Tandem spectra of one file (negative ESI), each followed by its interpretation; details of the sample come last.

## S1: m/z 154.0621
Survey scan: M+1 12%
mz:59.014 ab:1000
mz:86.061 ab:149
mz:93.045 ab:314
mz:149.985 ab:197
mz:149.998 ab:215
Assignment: Fragment formulas: 93.045 C5H5N2-, 86.061 C4H8NO-, 59.014 C2H3O2-. Composition C6H8N3O2-; not identified further. Estimated probability 0.99. Retention time: 6.8 min. Collision energy 35.
Candidates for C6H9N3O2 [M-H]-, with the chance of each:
  histidine, NC(Cc1c[nH]cn1)C(=O)O: 19%
  3-amino-3-(1H-imidazol-5-yl)propanoic acid, NC(CC(=O)O)c1cnc[nH]1: 9%
  other: 72%

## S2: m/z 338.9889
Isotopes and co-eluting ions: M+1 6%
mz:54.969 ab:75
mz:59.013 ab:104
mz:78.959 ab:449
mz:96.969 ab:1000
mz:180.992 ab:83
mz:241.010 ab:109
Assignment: Fragment formulas: 241.010 C6H10O8P-, 96.969 H2O4P-, 78.959 O3P-, 59.013 C2H3O2-. C6H13O12P2-; most likely C6H14O12P2 as [M-H]-. No structure assigned. Estimated probability 0.97. Retention time: 6.8 min. Collision energy 35.
Candidates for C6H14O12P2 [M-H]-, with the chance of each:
  Fosfructose, O=P(O)(O)OCC1OC(O)(COP(=O)(O)O)C(O)C1O: 30%
  1,6-di-O-phosphono-fructose, O=C(COP(=O)(O)O)C(O)C(O)C(O)COP(=O)(O)O: 14%
  Fructose 2,6-bisphosphate, O=P(O)(O)OCC1OC(CO)(OP(=O)(O)O)C(O)C1O: 13%
  other: 43%

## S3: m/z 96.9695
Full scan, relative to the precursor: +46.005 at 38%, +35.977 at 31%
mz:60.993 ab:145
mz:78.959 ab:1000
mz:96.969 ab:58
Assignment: Composition H2O4P-; not identified further. Possibly formed in the source. Estimated probability 0.92. Retention time: 6.8 min. Collision energy 35.

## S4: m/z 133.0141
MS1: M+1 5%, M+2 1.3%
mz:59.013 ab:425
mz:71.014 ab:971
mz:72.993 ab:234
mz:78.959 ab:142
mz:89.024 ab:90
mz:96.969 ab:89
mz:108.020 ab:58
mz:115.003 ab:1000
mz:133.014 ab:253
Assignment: Neutral losses: H2O (water) to 115.003, CO2 (carbon dioxide) to 89.024, C2H4O2 (acetic acid) to 72.993. Characteristic ions: 59.013 acetate or sugar cross-ring ion. Malic acid, C4H6O5, [M-H]-, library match (level 2). SMILES O=C(O)CC(O)C(=O)O. Retention time: 6.8 min. Collision energy 35.

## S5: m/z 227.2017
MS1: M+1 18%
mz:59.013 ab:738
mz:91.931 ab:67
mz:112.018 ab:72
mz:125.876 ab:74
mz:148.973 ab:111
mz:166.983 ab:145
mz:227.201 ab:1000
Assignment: C14H27O2-; most likely C14H28O2 as [M-H]-. No structure assigned. Likely class: Fatty Acyls. Estimated probability 0.93. Retention time: 6.8 min. Collision energy 35.
Candidates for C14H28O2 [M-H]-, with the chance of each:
  Dodecyl acetate, CCCCCCCCCCCCOC(C)=O: 11%
  Myristic acid, CCCCCCCCCCCCCC(=O)O: 10%
  other: 79%

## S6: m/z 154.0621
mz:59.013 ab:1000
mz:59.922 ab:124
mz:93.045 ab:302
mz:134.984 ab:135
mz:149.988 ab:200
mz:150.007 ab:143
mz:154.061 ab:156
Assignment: Fragment formulas: 93.045 C5H5N2-, 59.013 C2H3O2-. Composition C6H8N3O2-; not identified further. Estimated probability 0.99. Retention time: 6.8 min. Collision energy 35.
Candidates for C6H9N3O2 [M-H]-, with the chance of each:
  histidine, NC(Cc1c[nH]cn1)C(=O)O: 19%
  3-amino-3-(1H-imidazol-5-yl)propanoic acid, NC(CC(=O)O)c1cnc[nH]1: 9%
  other: 72%

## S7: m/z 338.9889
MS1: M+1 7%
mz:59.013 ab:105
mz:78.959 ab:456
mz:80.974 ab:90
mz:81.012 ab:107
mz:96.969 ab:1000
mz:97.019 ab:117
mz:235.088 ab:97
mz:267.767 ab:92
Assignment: Fragment formulas: 96.969 H2O4P-, 78.959 O3P-. C6H13O12P2-; most likely C6H14O12P2 as [M-H]-. No structure assigned. Estimated probability 0.93. Retention time: 6.9 min. Collision energy 35.
Candidates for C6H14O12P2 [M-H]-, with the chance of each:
  1,6-di-O-phosphono-fructose, O=C(COP(=O)(O)O)C(O)C(O)C(O)COP(=O)(O)O: 29%
  Fosfructose, O=P(O)(O)OCC1OC(O)(COP(=O)(O)O)C(O)C1O: 14%
  Fructose 2,6-bisphosphate, O=P(O)(O)OCC1OC(CO)(OP(=O)(O)O)C(O)C1O: 9%
  O=CC(O)(COP(=O)(O)O)C(O)C(O)COP(=O)(O)O: 9%
  Glucose-1,6-diphosphate, O=P(O)(O)OCC1OC(OP(=O)(O)O)C(O)C(O)C1O: 7%
  other: 32%

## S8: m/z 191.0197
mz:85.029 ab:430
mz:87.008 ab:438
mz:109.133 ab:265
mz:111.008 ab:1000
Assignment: Assigned ions: 111.008 C5H3O3-, 87.008 C3H3O3-, 85.029 C4H5O2-. C6H7O7-; most likely C6H8O7 as [M-H]-. No structure assigned. Estimated probability 0.94. Retention time: 6.9 min. Collision energy 35.
Candidates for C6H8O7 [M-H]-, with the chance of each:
  Citric acid, O=C(O)CC(O)(CC(=O)O)C(=O)O: 32%
  2-(dioxiran-3-ylmethyl)-2-hydroxybutanedioic acid, O=C(O)CC(O)(CC1OO1)C(=O)O: 5%
  other: 63%

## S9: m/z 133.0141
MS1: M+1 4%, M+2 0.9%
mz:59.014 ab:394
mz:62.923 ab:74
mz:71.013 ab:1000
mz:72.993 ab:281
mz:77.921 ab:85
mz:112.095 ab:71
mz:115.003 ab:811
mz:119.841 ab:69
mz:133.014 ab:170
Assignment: Assigned ions: 115.003 C4H3O4-, 71.013 C3H3O2-, 59.014 C2H3O2-. Composition C4H5O5-; not identified further. Estimated probability 1.00. Retention time: 6.9 min. Collision energy 35.

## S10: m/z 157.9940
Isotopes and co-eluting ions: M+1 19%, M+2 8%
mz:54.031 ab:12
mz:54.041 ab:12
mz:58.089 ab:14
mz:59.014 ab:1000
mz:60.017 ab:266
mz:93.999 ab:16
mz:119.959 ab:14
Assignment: No annotation. Retention time: 6.9 min. Collision energy 35.

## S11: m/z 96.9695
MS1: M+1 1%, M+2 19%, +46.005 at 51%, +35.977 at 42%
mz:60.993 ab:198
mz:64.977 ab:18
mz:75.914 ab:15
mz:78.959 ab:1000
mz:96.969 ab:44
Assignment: Composition H2O4P-; not identified further. Possibly formed in the source. Estimated probability 0.97. Retention time: 7.0 min. Collision energy 35.

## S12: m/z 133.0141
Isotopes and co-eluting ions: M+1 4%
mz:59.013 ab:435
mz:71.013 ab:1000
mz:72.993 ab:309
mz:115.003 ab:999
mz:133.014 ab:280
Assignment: Assigned ions: 115.003 C4H3O4-, 72.993 C2HO3-, 71.013 C3H3O2-, 59.013 C2H3O2-. Composition C4H5O5-; not identified further. Estimated probability 1.00. Retention time: 7.0 min. Collision energy 35.

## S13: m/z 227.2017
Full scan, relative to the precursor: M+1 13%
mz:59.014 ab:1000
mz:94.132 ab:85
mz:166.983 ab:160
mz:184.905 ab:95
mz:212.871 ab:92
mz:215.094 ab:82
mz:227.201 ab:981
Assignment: C14H27O2-; most likely C14H28O2 as [M-H]-. No structure assigned. Estimated probability 0.91. Retention time: 7.0 min. Collision energy 35.
Candidates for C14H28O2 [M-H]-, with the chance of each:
  Dodecyl acetate, CCCCCCCCCCCCOC(C)=O: 14%
  other: 86%

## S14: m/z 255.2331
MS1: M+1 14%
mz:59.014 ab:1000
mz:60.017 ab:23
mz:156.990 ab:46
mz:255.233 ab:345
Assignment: C16H31O2-; most likely C16H32O2 as [M-H]-. No structure assigned. Estimated probability 0.94. Retention time: 7.0 min. Collision energy 35.
Candidates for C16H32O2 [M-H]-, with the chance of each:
  Palmitic acid, CCCCCCCCCCCCCCCC(=O)O: 30%
  Tetradecyl acetate, CCCCCCCCCCCCCCOC(C)=O: 7%
  other: 63%

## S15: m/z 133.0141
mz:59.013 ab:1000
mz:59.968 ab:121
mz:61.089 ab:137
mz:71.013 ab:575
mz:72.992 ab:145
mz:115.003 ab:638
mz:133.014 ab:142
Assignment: Fragments: 115.003 C4H3O4-, 72.992 C2HO3-, 71.013 C3H3O2-, 59.013 C2H3O2-. Composition C4H5O5-; not identified further. Estimated probability 1.00. Retention time: 7.1 min. Collision energy 35.

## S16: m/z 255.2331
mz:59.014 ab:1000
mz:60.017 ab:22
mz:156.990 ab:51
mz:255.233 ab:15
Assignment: C16H31O2-; most likely C16H32O2 as [M-H]-. No structure assigned. Likely class: Fatty Acyls. Estimated probability 0.94. Retention time: 7.1 min. Collision energy 35.
Candidates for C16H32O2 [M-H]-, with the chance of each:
  Palmitic acid, CCCCCCCCCCCCCCCC(=O)O: 30%
  Tetradecyl acetate, CCCCCCCCCCCCCCOC(C)=O: 7%
  other: 63%

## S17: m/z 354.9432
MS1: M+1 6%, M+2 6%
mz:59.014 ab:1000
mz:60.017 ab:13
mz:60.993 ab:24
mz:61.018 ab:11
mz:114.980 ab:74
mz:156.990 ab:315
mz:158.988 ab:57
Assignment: Not annotated. Retention time: 7.1 min. Collision energy 35.

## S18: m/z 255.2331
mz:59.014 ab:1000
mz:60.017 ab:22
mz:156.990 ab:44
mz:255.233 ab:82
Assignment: C16H31O2-; most likely C16H32O2 as [M-H]-. No structure assigned. Estimated probability 0.94. Retention time: 7.2 min. Collision energy 35.
Candidates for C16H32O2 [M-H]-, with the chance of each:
  Palmitic acid, CCCCCCCCCCCCCCCC(=O)O: 30%
  Tetradecyl acetate, CCCCCCCCCCCCCCOC(C)=O: 7%
  other: 63%

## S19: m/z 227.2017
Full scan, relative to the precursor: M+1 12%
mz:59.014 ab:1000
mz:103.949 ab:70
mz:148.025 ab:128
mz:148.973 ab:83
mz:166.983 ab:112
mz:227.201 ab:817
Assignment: C14H27O2-; most likely C14H28O2 as [M-H]-. No structure assigned. Estimated probability 0.93. Retention time: 7.3 min. Collision energy 35.
Candidates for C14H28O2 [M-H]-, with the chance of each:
  Dodecyl acetate, CCCCCCCCCCCCOC(C)=O: 11%
  Myristic acid, CCCCCCCCCCCCCC(=O)O: 10%
  other: 79%

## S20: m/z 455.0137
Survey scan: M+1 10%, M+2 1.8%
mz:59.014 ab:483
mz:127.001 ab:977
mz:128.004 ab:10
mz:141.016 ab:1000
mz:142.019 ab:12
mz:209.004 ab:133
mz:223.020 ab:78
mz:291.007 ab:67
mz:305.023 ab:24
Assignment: Unknown. Retention time: 7.3 min. Collision energy 35.

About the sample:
Species: Vibrio cholerae
Instrument: Thermo Fusion Orbitrap
Strain: N16961 background
Material: bacterial cells
Method: hilic neg
Sample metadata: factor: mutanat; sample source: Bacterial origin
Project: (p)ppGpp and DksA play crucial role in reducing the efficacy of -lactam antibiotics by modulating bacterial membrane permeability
